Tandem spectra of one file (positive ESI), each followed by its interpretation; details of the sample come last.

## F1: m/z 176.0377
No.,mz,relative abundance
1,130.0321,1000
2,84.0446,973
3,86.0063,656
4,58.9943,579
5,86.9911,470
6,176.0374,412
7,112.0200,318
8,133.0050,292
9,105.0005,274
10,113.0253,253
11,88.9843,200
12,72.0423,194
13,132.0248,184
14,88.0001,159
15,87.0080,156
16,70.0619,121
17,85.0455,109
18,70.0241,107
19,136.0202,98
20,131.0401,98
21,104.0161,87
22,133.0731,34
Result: Composition C6H10NO3S+; not identified further. Class: Carboxylic acids and derivatives. It comes off at 3.6 min.
Peak formulas, by exact mass: 176.0374 precursor | 130.0321 C5H8NOS+ | 105.0005 C3H5O2S+ | 104.0161 C3H6NOS+ | 86.0063 C3H4NS+ | 84.0446 C4H6NO+ | 58.9943 C2H3S+
Structure candidates for C6H9NO3S [M+H]+, most likely first: 2-acetyl-1,3-thiazolidine-4-carboxylic acid, CC(=O)C1NC(C(=O)O)CS1 0.26 | O=CCC1NC(C(=O)O)CS1 (in silico) 0.05 | O=CC=CNC(CS)C(=O)O (in silico) 0.03 | not listed 0.66

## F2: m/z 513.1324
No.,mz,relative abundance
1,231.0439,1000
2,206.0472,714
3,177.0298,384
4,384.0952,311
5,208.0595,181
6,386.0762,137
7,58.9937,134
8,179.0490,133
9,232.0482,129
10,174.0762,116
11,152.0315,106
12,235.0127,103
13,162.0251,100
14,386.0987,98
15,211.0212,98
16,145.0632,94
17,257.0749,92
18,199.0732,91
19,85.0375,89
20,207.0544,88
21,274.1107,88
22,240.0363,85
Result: Unknown. It comes off at 3.7 min.

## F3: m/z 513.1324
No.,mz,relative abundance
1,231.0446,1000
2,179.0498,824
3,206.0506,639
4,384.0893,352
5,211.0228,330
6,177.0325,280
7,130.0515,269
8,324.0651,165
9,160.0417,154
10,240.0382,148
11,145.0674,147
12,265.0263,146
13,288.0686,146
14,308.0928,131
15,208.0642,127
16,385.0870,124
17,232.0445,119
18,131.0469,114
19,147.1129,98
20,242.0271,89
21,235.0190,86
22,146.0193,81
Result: No annotation. It comes off at 3.7 min.

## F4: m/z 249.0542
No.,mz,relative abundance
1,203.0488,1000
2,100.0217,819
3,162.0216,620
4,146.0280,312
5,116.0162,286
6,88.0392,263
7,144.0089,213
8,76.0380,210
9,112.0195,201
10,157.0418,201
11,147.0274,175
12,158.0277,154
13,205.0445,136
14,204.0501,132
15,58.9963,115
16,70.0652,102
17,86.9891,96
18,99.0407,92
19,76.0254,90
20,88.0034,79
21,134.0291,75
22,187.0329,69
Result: C8H13N2O5S+; most likely C8H12N2O5S as [M+H]+. No structure assigned. Class: Carboxylic acids and derivatives. It comes off at 4.1 min.
Peak formulas, by exact mass: 203.0488 C7H11N2O3S+ | 162.0216 C5H8NO3S+ | 158.0277 C6H8NO2S+ | 116.0162 C4H6NOS+ | 100.0217 C4H6NS+ | 88.0392 C3H6NO2+ | 88.0034 C2H2NO3+ | 86.9891 C3H3OS+ | 70.0652 C4H8N+
Structure candidates for C8H12N2O5S [M+H]+, most likely first: CC1(C(=O)O)NC(C(=O)NCC(=O)O)CS1 (in silico) 0.17 | O=C(O)CNC(=O)C1CSCC(C(=O)O)N1 (in silico) 0.03 | not listed 0.80

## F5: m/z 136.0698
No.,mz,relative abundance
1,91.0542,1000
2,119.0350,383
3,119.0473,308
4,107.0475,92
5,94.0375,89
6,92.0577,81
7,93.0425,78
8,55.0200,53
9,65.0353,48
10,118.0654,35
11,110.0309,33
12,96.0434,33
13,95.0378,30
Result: No annotation. It comes off at 4.1 min.

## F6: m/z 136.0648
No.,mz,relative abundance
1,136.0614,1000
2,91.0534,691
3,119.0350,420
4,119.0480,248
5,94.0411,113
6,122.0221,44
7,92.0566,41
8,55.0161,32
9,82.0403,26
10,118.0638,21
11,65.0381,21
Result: Unknown. It comes off at 4.1 min.

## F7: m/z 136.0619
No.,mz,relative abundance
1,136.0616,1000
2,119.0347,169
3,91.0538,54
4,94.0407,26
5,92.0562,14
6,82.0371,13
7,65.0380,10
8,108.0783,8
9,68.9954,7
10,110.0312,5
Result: Composition C5H6N5+; not identified further. It comes off at 4.2 min.
Peak formulas, by exact mass: 136.0616 precursor | 119.0347 C5H3N4+ | 94.0407 C4H4N3+

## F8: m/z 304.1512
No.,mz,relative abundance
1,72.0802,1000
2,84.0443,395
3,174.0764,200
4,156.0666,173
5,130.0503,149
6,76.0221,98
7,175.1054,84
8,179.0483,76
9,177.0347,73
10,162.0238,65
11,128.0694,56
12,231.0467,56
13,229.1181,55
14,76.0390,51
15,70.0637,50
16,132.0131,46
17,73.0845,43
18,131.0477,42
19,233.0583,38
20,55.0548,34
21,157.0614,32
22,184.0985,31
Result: C12H22N3O6+; most likely C12H21N3O6 as [M+H]+. No structure assigned. It comes off at 4.3 min.
Peak formulas, by exact mass: 229.1181 C10H17N2O4+ | 174.0764 C7H12NO4+ | 130.0503 C5H8NO3+ | 84.0443 C4H6NO+ | 76.0390 C2H6NO2+ | 72.0802 C4H10N+
Structure candidates for C12H21N3O6 [M+H]+, most likely first: gamma-Glu-Val-Gly, CC(C)C(NC(=O)CCC(N)C(=O)O)C(=O)NCC(=O)O 0.11 | not listed 0.89

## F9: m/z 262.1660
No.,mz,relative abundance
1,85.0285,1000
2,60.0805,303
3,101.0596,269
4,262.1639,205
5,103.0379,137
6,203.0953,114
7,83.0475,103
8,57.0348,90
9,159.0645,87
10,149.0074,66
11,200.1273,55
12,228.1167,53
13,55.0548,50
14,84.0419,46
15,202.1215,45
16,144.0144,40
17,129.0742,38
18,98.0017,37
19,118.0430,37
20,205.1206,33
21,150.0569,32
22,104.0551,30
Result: Level 3: CAR 5:0;O | C12H23NO5 | [M+H]+. It comes off at 4.4 min.
Peak formulas, by exact mass: 262.1639 precursor | 200.1273 C10H18NO3+ | 159.0645 C7H11O4+ | 103.0379 C4H7O3+ | 101.0596 C5H9O2+ | 85.0285 C4H5O2+ | 60.0805 C3H10N+ | 55.0548 C4H7+

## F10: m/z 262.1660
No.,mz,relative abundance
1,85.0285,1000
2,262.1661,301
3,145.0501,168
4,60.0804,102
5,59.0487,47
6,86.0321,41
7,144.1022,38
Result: Fragments are those of a acylcarnitine. Mass fits CAR 5:0;O, C12H23NO5, as [M+H]+. It comes off at 4.9 min.
Peak formulas, by exact mass: 262.1661 precursor | 145.0501 C6H9O4+ | 85.0285 C4H5O2+ | 60.0804 C3H10N+ | 59.0487 C3H7O+

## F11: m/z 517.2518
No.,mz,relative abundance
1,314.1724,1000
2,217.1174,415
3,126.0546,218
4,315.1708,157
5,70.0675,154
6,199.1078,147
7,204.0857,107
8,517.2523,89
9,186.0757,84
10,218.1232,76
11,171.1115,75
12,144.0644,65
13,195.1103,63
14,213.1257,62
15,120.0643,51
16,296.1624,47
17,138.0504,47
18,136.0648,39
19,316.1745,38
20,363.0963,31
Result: C22H37N4O10+; most likely C22H36N4O10 as [M+H]+. No structure assigned. Class: Polypeptides. It comes off at 5.3 min.
Peak formulas, by exact mass: 517.2523 precursor | 217.1174 C9H17N2O4+ | 204.0857 C8H14NO5+ | 199.1078 C9H15N2O3+ | 186.0757 C8H12NO4+ | 126.0546 C6H8NO2+
Structure candidates for C22H36N4O10 [M+H]+, most likely first: CC(=O)NC1C(OC(C)C(NC(=O)C2CCCN2C(=O)C2CCCN2)C(=O)O)OC(CO)C(O)C1O (in silico) 0.22 | not listed 0.78

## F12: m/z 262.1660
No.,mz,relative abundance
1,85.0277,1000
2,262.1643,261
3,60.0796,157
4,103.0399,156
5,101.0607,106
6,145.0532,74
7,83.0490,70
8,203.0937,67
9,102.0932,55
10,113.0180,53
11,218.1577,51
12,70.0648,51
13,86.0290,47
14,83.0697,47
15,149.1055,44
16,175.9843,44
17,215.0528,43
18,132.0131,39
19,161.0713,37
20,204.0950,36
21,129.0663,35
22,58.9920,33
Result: Level 3: CAR 5:0;O | C12H23NO5 | [M+H]+. It comes off at 5.4 min.
Peak formulas, by exact mass: 262.1643 precursor | 85.0277 C4H5O2+ | 83.0490 C5H7O+ | 70.0648 C4H8N+

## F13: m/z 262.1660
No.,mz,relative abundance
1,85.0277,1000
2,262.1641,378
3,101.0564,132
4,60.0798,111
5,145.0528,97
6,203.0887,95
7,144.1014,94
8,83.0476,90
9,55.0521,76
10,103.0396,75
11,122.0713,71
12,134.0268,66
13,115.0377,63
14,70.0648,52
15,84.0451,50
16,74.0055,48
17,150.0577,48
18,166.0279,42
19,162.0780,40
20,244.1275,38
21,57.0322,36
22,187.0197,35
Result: CAR 5:0;O, C12H23NO5, [M+H]+; acylcarnitine by its class-specific fragments. The places of the oxygens and of any double bond are not determined. It comes off at 5.4 min.
Peak formulas, by exact mass: 262.1641 precursor | 144.1014 C7H14NO2+ | 103.0396 C4H7O3+ | 85.0277 C4H5O2+ | 84.0451 C4H6NO+ | 70.0648 C4H8N+ | 60.0798 C3H10N+

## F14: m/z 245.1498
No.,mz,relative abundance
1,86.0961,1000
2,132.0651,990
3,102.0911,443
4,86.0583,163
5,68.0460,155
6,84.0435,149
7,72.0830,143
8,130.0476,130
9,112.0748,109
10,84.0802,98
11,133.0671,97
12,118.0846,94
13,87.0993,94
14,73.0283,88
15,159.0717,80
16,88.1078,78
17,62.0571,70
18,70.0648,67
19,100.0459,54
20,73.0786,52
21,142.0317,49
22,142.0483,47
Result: C11H21N2O4+; most likely C11H20N2O4 as [M+H]+. No structure assigned. Class: Carboxylic acids and derivatives. It comes off at 5.4 min.
Peak formulas, by exact mass: 132.0651 C5H10NO3+ | 112.0748 C6H10NO+ | 102.0911 C5H12NO+ | 86.0961 C5H12N+ | 84.0802 C5H10N+ | 84.0435 C4H6NO+ | 73.0283 C3H5O2+ | 70.0648 C4H8N+
Structure candidates for C11H20N2O4 [M+H]+, most likely first: CC(C)CC(N)C(=O)N1CC(O)CC1C(=O)O 0.21 | isoleucyl-hydroxyproline, CCC(C)C(N)C(=O)N1CC(O)CC1C(=O)O 0.15 | not listed 0.64

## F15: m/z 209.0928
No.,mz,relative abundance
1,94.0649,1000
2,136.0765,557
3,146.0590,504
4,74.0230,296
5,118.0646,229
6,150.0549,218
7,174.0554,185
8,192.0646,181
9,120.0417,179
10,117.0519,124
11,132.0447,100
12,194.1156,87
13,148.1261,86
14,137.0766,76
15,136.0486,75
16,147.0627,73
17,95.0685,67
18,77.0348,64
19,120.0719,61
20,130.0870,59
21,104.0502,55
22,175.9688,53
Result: Formula C10H12N2O3, ion [M+H]+. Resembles Kynurenine (Nc1ccccc1C(=O)CC(N)C(=O)O) but not peak for peak; possibly an isomer. Belongs to Organic oxygen compounds > Organooxygen compounds. It comes off at 5.5 min.
Peak formulas, by exact mass: 192.0646 C10H10NO3+ | 174.0554 C10H8NO2+ | 150.0549 C8H8NO2+ | 146.0590 C9H8NO+ | 136.0765 C8H10NO+ | 132.0447 C8H6NO+ | 118.0646 C8H8N+ | 104.0502 C7H6N+ | 94.0649 C6H8N+ | 74.0230 C2H4NO2+

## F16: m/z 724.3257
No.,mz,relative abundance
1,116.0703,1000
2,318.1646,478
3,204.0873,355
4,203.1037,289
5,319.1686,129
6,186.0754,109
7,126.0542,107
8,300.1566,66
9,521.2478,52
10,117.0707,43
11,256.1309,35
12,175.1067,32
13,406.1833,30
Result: No confident match or formula. It comes off at 5.6 min.

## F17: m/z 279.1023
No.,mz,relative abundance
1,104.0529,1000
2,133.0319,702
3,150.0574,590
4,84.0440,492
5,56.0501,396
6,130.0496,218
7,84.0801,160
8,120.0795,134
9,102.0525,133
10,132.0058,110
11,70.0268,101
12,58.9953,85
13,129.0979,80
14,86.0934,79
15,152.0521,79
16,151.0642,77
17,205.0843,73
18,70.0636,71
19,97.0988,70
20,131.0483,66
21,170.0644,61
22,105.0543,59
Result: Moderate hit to gamma-Glutamylmethionine, CSCCC(N=C(O)CCC(N)C(=O)O)C(=O)O; C10H18N2O5S as [M+H]+. The formula is firmer than the structure. (Carboxylic acids and derivatives). It comes off at 5.6 min.
Peak formulas, by exact mass: 150.0574 C5H12NO2S+ | 133.0319 C5H9O2S+ | 130.0496 C5H8NO3+ | 104.0529 C4H10NS+ | 84.0440 C4H6NO+ | 56.0501 C3H6N+

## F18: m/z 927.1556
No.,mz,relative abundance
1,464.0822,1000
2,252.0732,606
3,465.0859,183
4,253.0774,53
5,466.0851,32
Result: No annotation. It comes off at 5.9 min.

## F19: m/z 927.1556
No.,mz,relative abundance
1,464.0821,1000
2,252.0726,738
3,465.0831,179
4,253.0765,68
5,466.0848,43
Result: Not annotated. It comes off at 5.9 min.

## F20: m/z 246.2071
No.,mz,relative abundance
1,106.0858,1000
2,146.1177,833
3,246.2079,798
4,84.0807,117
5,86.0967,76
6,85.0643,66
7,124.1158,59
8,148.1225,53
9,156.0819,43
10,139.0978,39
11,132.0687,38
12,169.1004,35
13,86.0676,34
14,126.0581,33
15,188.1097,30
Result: C13H28NO3+; most likely C13H27NO3 as [M+H]+. No structure assigned. It comes off at 6.0 min.
Peak formulas, by exact mass: 246.2079 precursor | 146.1177 C7H16NO2+ | 106.0858 C4H12NO2+ | 86.0967 C5H12N+ | 85.0643 C5H9O+ | 84.0807 C5H10N+
Structure candidates for C13H27NO3 [M+H]+, most likely first: CC1(C)CC(O)CC(C)(C)N1CCOCCO (in silico) 0.17 | CC(C)(O)CON1C(C)(C)CC(O)CC1(C)C 0.09 | not listed 0.74

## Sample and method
Organism: Homo sapiens
Mass spectrometer: 6545 Q-TOF LC/MS
Preparation in this study: 5 million A549 cells extracted with cold methanol/water, lyophilized, redissolved in acetonitrile/water; Agilent 1290 UHPLC with Poroshell 120 SB-C18 column, Agilent 6545 Q-TOF.
Strain: A549
Material: lung cancer cell lysate
Title: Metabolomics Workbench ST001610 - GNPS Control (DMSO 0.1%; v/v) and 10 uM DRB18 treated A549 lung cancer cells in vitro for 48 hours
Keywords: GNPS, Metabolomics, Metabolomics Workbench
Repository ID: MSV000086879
